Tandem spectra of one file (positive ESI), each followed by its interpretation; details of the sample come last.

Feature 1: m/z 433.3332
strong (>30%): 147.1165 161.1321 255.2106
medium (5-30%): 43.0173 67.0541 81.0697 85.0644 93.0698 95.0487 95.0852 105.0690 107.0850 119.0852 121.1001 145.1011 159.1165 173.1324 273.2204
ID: Level 3: related to the [M+H]+ ion of Tigogenin, CC1CCC2(OC1)OC1CC3C4CCC5CC(O)CCC5(C)C4CCC3(C)C1C2C, with +O (+15.9949 Da). That gives C27H44O4 ([M+H]+). Likely change: an extra oxygen (hydroxylated or oxidized form). Treat the relationship as a lead only. It comes off at 3.8 min.
Fragment ions: 67.0541 C5H7+; 81.0697 C6H9+; 85.0644 C5H9O+; 93.0698 C7H9+; 95.0487 C6H7O+; 95.0852 C7H11+; 105.0690 C8H9+; 107.0850 C8H11+; 119.0852 C9H11+; 121.1001 C9H13+; 145.1011 C11H13+; 147.1165 C11H15+; 159.1165 C12H15+; 161.1321 C12H17+; 173.1324 C13H17+; 255.2106 C19H27+ (C8H18O4 lost); 273.2204 C19H29O+ (C8H16O3 lost)

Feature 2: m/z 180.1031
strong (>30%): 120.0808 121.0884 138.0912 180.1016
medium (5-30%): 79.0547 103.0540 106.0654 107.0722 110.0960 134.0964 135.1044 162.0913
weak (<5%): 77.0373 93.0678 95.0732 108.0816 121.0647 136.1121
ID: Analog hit: Methyl nicotinate | COC(=O)c1cccnc1 | [M+H]+ | delta +42.0470 | +C3H6. Formula C10H13NO2, [M+H]+. The link is tentative. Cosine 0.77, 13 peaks. It comes off at 4.3 min.
Fragment ions: 103.0540 C8H7+ (C2H7NO2 lost); 110.0960 C7H12N+ (C3H2O2 lost); 120.0808 C8H10N+ (C2H4O2 lost); 121.0647 C8H9O+ (C2H5NO lost); 121.0884 C8H11N+•; 134.0964 C9H12N+ (CH2O2 lost); 136.1121 C9H14N+ (CO2 lost); 138.0912 C8H12NO+ (C2H2O lost); 180.1016 C10H14NO2+ (precursor)

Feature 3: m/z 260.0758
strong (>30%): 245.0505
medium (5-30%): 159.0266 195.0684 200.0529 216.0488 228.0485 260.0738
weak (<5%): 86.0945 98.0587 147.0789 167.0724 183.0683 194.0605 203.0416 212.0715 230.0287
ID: Likely formula C14H13NO2S ([M+H]+, ion C14H14NO2S+). Estimated probability 0.95. It comes off at 5.1 min.
Possible structures for C14H13NO2S [M+H]+ (probability): COC(=O)C1=CSC(C)c2c1[nH]c1ccccc21 0.07; 3,7-dimethoxy-10H-phenothiazine, COc1ccc2c(c1)Sc1cc(OC)ccc1N2 0.06; something else 0.87
Fragment ions: 159.0266 C10H7S+ (C4H7NO2 lost); 200.0529 C12H10NS+ (C2H4O2 lost); 228.0485 C13H10NOS+ (CH4O lost); 245.0505 C13H11NO2S+•; 260.0738 C14H14NO2S+ (precursor)

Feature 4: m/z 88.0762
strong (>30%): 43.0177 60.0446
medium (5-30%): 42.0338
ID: Likely formula C4H9NO ([M+H]+, ion C4H10NO+). Estimated probability 1.00. It comes off at 7.1 min.
Possible structures for C4H9NO [M+H]+ (probability): N-ethylacetamide, CCNC(C)=O 0.43; something else 0.57
Fragment ions: 42.0338 C2H4N+ (C2H6O lost); 43.0177 C2H3O+ (C2H7N lost); 60.0446 C2H6NO+ (C2H4 lost)

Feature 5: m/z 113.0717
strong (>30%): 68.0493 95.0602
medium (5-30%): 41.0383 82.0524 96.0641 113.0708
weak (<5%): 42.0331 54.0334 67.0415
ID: Likely formula C5H8N2O ([M+H]+, ion C5H9N2O+). Likely class: Azoles. Estimated probability 0.94. It comes off at 8.3 min.
Possible structures for C5H8N2O [M+H]+ (probability): OCCc1c[nH]cn1 0.25; something else 0.75
Fragment ions: 41.0383 C3H5+ (C2H4N2O lost); 68.0493 C4H6N+ (CH3NO lost); 95.0602 C5H7N2+ (H2O lost); 113.0708 C5H9N2O+ (precursor)

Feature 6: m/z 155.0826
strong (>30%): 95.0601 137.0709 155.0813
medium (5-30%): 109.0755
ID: Likely formula C7H10N2O2 ([M+H]+, ion C7H11N2O2+). Estimated probability 0.97. It comes off at 8.9 min.
Fragment ions: 95.0601 C5H7N2+ (C2H4O2 lost); 109.0755 C6H9N2+ (CH2O2 lost); 137.0709 C7H9N2O+ (H2O lost); 155.0813 C7H11N2O2+ (precursor)

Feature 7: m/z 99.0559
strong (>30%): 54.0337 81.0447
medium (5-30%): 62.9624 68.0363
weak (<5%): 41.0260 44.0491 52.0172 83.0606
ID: Likely formula C4H6N2O ([M+H]+, ion C4H7N2O+). Estimated probability 0.95. It comes off at 9.4 min.
Possible structures for C4H6N2O [M+H]+ (probability): 1H-imidazol-5-ylmethanol, OCc1cnc[nH]1 0.46; 2H-imidazol-2-ylmethanol, OCC1N=CC=N1 0.03; something else 0.51
Fragment ions: 52.0172 C3H2N+ (CH5NO lost); 54.0337 C3H4N+ (CH3NO lost); 81.0447 C4H5N2+ (H2O lost)

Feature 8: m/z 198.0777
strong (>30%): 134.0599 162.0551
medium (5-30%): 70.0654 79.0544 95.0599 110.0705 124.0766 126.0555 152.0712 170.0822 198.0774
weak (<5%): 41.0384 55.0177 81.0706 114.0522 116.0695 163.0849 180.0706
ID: The ion is C9H12NO4+. Estimated probability 0.99. It comes off at 10.8 min.
Fragment ions: 55.0177 C3H3O+ (C6H9NO3 lost); 70.0654 C4H8N+ (C5H4O4 lost); 79.0544 C6H7+ (C3H5NO4 lost); 126.0555 C6H8NO2+ (C3H4O2 lost); 134.0599 C8H8NO+ (CH2O2 + H2O lost); 152.0712 C8H10NO2+ (CH2O2 lost); 162.0551 C9H8NO2+ (2 H2O lost); 198.0774 C9H12NO4+ (precursor)

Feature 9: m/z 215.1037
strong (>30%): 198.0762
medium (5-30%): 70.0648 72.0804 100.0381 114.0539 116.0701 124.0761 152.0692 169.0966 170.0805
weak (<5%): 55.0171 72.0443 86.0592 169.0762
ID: Likely formula C9H14N2O4 ([M+H]+, ion C9H15N2O4+). Estimated probability 0.99. It comes off at 10.8 min.
Possible structures for C9H14N2O4 [M+H]+ (probability): NC(=O)CCC(=O)N1CCCC1C(=O)O (in silico) 0.22; something else 0.78
Fragment ions: 70.0648 C4H8N+ (C5H7NO4 lost); 72.0804 C4H10N+ (C5H5NO4 lost); 114.0539 C5H8NO2+ (C4H7NO2 lost); 116.0701 C5H10NO2+ (C4H5NO2 lost); 124.0761 C7H10NO+ (C2H5NO3 lost); 169.0966 C8H13N2O2+ (CH2O2 lost); 170.0805 C8H12NO3+ (CH3NO lost); 198.0762 C9H12NO4+ (NH3 lost)

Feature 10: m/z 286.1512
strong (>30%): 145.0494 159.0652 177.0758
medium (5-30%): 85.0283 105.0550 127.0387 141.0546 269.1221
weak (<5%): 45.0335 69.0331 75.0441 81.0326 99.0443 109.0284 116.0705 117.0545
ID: Likely formula C10H20O8 ([M+NH4]+, ion C10H24NO8+). Likely class: Glycerolipids. Estimated probability 0.99. It comes off at 11.2 min.
Possible structures for C10H20O8 [M+NH4]+ (probability): COC1C(CO)OC(OCC(O)CO)C(O)C1O 0.15; COC1C(O)C(CO)OC(OCC(O)CO)C1O 0.06; COCC1OC(OCC(O)CO)C(O)C(O)C1O (in silico) 0.05; COC1C(OCC(O)CO)OC(CO)C(O)C1O 0.03; something else 0.71
Fragment ions: 75.0441 C3H7O2+; 85.0283 C4H5O2+; 105.0550 C4H9O3+ (C6H15NO5 lost); 127.0387 C6H7O3+ (C4H17NO5 lost); 141.0546 C7H9O3+ (C3H15NO5 lost); 145.0494 C6H9O4+ (C4H15NO4 lost); 159.0652 C7H11O4+ (C3H13NO4 lost); 177.0758 C7H13O5+ (C3H11NO3 lost); 269.1221 C10H21O8+ (NH3 lost)

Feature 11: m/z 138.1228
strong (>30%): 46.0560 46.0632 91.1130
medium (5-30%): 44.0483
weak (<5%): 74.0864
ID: Not annotated. It comes off at 11.7 min.

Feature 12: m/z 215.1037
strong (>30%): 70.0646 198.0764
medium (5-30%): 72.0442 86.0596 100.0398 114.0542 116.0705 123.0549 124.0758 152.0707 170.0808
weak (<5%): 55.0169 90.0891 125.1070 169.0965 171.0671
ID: Likely formula C9H14N2O4 ([M+H]+, ion C9H15N2O4+). Likely class: Carboxylic acids and derivatives. Estimated probability 0.97. It comes off at 11.9 min.
Possible structures for C9H14N2O4 [M+H]+ (probability): NC(=O)CCC(=O)N1CCCC1C(=O)O (in silico) 0.22; something else 0.78
Fragment ions: 70.0646 C4H8N+ (C5H7NO4 lost); 72.0442 C3H6NO+ (C6H9NO3 lost); 86.0596 C4H8NO+ (C5H7NO3 lost); 100.0398 C4H6NO2+ (C5H9NO2 lost); 114.0542 C5H8NO2+ (C4H7NO2 lost); 116.0705 C5H10NO2+ (C4H5NO2 lost); 123.0549 C6H7N2O+ (C3H8O3 lost); 124.0758 C7H10NO+ (C2H5NO3 lost); 152.0707 C8H10NO2+ (CH5NO2 lost); 170.0808 C8H12NO3+ (CH3NO lost); 198.0764 C9H12NO4+ (NH3 lost)

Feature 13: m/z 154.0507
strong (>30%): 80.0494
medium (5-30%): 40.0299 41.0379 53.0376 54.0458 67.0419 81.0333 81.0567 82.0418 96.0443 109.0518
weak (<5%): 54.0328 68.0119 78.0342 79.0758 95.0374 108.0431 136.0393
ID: The ion is C7H8NO3+. Estimated probability 1.00. It comes off at 13.3 min.
Possible structures (probability): 2-(4-oxo-1-pyridinyl)acetic acid, O=C(O)Cn1ccc(=O)cc1 as [M+H]+ 0.22; 2-(3-hydroxypyridin-1-ium-1-yl)acetic acid, O=C(O)C[n+]1cccc(O)c1 as [M+H]+ 0.06; something else 0.72
Fragment ions: 41.0379 C3H5+ (C4H3NO3 lost); 53.0376 C4H5+ (C3H3NO3 lost); 78.0342 C5H4N+ (C2H4O3 lost); 80.0494 C5H6N+ (C2H2O3 lost); 81.0333 C5H5O+ (C2H3NO2 lost); 96.0443 C5H6NO+ (C2H2O2 lost); 109.0518 C6H7NO+•

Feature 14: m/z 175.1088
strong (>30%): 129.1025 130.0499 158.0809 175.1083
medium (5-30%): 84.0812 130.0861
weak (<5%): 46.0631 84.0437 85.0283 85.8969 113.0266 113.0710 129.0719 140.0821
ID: Likely formula C7H14N2O3 ([M+H]+, ion C7H15N2O3+). Estimated probability 0.94. It comes off at 14.0 min.
Possible structures for C7H14N2O3 [M+H]+ (probability): 5-amino-2-(dimethylamino)-5-oxopentanoic acid, CN(C)C(CCC(N)=O)C(=O)O 0.07; Glutamine, N-ethyl-, CCNC(CCC(N)=O)C(=O)O 0.04; Theanine, CCNC(=O)CCC(N)C(=O)O 0.03; something else 0.86
Fragment ions: 84.0812 C5H10N+ (C2H5NO3 lost); 129.1025 C6H13N2O+ (CH2O2 lost); 130.0499 C5H8NO3+ (C2H7N lost); 130.0861 C6H12NO2+ (CH3NO lost); 158.0809 C7H12NO3+ (NH3 lost); 175.1083 C7H15N2O3+ (precursor)

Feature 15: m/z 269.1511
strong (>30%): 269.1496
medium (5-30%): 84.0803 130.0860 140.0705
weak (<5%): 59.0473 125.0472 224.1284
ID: Likely formula C13H20N2O4 ([M+H]+, ion C13H21N2O4+). Likely class: Carboxylic acids and derivatives. Estimated probability 0.93. It comes off at 14.4 min.
Fragment ions: 84.0803 C5H10N+ (C8H11NO4 lost); 130.0860 C6H12NO2+ (C7H9NO2 lost); 140.0705 C7H10NO2+ (C6H11NO2 lost); 224.1284 C12H18NO3+ (CH3NO lost); 269.1496 C13H21N2O4+ (precursor)

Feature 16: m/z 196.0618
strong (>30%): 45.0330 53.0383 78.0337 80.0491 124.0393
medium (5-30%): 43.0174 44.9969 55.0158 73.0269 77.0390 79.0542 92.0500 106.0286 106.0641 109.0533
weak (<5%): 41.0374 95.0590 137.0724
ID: Likely formula C9H10NO4 ([M]+, ion C9H10NO4+). Likely class: Pyridines and derivatives. Estimated probability 0.81. It comes off at 14.5 min.
Possible structures for C9H10NO4 [M]+ (probability): O=C(O)CC[n+]1cccc(C(=O)O)c1 (in silico) 0.16; O=C(O)CC[n+]1ccc(C(=O)O)cc1 (in silico) 0.07; something else 0.77
Fragment ions: 43.0174 C2H3O+ (C7H7NO3 lost); 44.9969 CHO2+ (C8H9NO2 lost); 45.0330 C2H5O+ (C7H5NO3 lost); 53.0383 C4H5+ (C5H5NO4 lost); 77.0390 C6H5+ (C3H5NO4 lost); 78.0337 C5H4N+ (C4H6O4 lost); 79.0542 C6H7+ (C3H3NO4 lost); 80.0491 C5H6N+ (C4H4O4 lost); 92.0500 C6H6N+ (C3H4O4 lost); 106.0286 C6H4NO+ (C3H6O3 lost); 106.0641 C7H8N+ (C2H2O4 lost); 124.0393 C6H6NO2+ (C3H4O2 lost)

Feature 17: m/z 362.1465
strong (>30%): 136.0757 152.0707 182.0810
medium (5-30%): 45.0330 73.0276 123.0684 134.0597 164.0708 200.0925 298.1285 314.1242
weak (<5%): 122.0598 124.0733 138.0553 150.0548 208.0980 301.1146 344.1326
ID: Likely formula C15H23NO9 ([M+H]+, ion C15H24NO9+). Estimated probability 0.92. It comes off at 15.3 min.
Fragment ions: 45.0330 C2H5O+; 73.0276 C3H5O2+; 134.0597 C8H8NO+; 136.0757 C8H10NO+; 150.0548 C8H8NO2+; 152.0707 C8H10NO2+; 164.0708 C9H10NO2+ (C6H14O7 lost); 182.0810 C9H12NO3+ (C6H12O6 lost); 200.0925 C9H14NO4+ (C6H10O5 lost); 298.1285 C14H20NO6+ (CH2O2 + H2O lost)

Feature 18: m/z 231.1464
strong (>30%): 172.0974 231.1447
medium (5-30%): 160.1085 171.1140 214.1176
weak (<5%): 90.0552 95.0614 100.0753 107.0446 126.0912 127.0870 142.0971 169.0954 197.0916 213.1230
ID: Likely formula C9H18N4O3 ([M+H]+, ion C9H19N4O3+). Likely class: Carboxylic acids and derivatives. Estimated probability 0.98. It comes off at 16.0 min.
Possible structures for C9H18N4O3 [M+H]+ (probability): CC(NC(=O)CCCCN=C(N)N)C(=O)O (in silico) 0.20; something else 0.80
Fragment ions: 100.0753 C5H10NO+ (C4H9N3O2 lost); 126.0912 C7H12NO+ (C2H7N3O2 lost); 142.0971 C6H12N3O+ (C3H7NO2 lost); 160.1085 C6H14N3O2+ (C3H5NO lost); 172.0974 C8H14NO3+ (CH5N3 lost); 214.1176 C9H16N3O3+ (NH3 lost); 231.1447 C9H19N4O3+ (precursor)

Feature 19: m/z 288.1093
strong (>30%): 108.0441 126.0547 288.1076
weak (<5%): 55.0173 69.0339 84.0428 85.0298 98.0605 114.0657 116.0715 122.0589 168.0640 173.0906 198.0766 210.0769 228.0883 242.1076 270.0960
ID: Likely formula C12H17NO7 ([M+H]+, ion C12H18NO7+). Estimated probability 0.94. It comes off at 16.3 min.
Fragment ions: 108.0441 C6H6NO+ (C6H12O6 lost); 126.0547 C6H8NO2+ (C6H10O5 lost); 198.0766 C9H12NO4+ (C3H6O3 lost); 270.0960 C12H16NO6+ (H2O lost); 288.1076 C12H18NO7+ (precursor)

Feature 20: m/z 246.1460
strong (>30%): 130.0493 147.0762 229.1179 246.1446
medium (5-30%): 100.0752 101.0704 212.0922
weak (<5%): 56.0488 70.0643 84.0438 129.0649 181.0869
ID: Likely formula C10H19N3O4 ([M+H]+, ion C10H20N3O4+). Estimated probability 1.00. It comes off at 17.8 min.
Possible structures for C10H19N3O4 [M+H]+ (probability): 5-amino-2-(5-aminopentanoylamino)-5-oxopentanoic acid, NCCCCC(=O)NC(CCC(N)=O)C(=O)O (in silico) 0.17; 5-amino-2-(4-aminopentanoylamino)-5-oxopentanoic acid, CC(N)CCC(=O)NC(CCC(N)=O)C(=O)O (in silico) 0.05; something else 0.78
Fragment ions: 100.0752 C5H10NO+ (C5H10N2O3 lost); 101.0704 C4H9N2O+ (C6H11NO3 lost); 130.0493 C5H8NO3+ (C5H12N2O lost); 147.0762 C5H11N2O3+ (C5H9NO lost); 229.1179 C10H17N2O4+ (NH3 lost); 246.1446 C10H20N3O4+ (precursor)

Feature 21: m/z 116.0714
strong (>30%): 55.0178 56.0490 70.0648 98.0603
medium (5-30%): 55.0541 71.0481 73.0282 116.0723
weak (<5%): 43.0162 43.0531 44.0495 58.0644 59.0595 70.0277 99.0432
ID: Likely formula C5H9NO2 ([M+H]+, ion C5H10NO2+). Estimated probability 0.94. It comes off at 18.5 min.
Possible structures for C5H9NO2 [M+H]+ (probability): 5-(hydroxymethyl)pyrrolidin-2-one, O=C1CCC(CO)N1 0.07; 5-iminopentanoic acid, N=CCCCC(=O)O 0.04; something else 0.89
Fragment ions: 44.0495 C2H6N+ (C3H4O2 lost); 55.0178 C3H3O+ (C2H7NO lost); 55.0541 C4H7+ (CH3NO2 lost); 56.0490 C3H6N+ (C2H4O2 lost); 70.0648 C4H8N+ (CH2O2 lost); 73.0282 C3H5O2+ (C2H5N lost); 98.0603 C5H8NO+ (H2O lost); 99.0432 C5H7O2+ (NH3 lost)

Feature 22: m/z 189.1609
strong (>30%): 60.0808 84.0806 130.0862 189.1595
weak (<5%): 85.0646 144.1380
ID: The ion is C9H21N2O2+. Likely class: Carboxylic acids and derivatives. Estimated probability 1.00. It comes off at 23.6 min.
Fragment ions: 60.0808 C3H10N+ (C6H11NO2 lost); 84.0806 C5H10N+ (C4H11NO2 lost); 130.0862 C6H12NO2+ (C3H9N lost); 189.1595 C9H21N2O2+ (precursor)

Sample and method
Sample origin: Mus musculus
Mass spectrometer: Agilent 6545 series quadrupole
Sample metadata: strain: C57BL/6; mouse group: A; time: day 5; material: feces
Project: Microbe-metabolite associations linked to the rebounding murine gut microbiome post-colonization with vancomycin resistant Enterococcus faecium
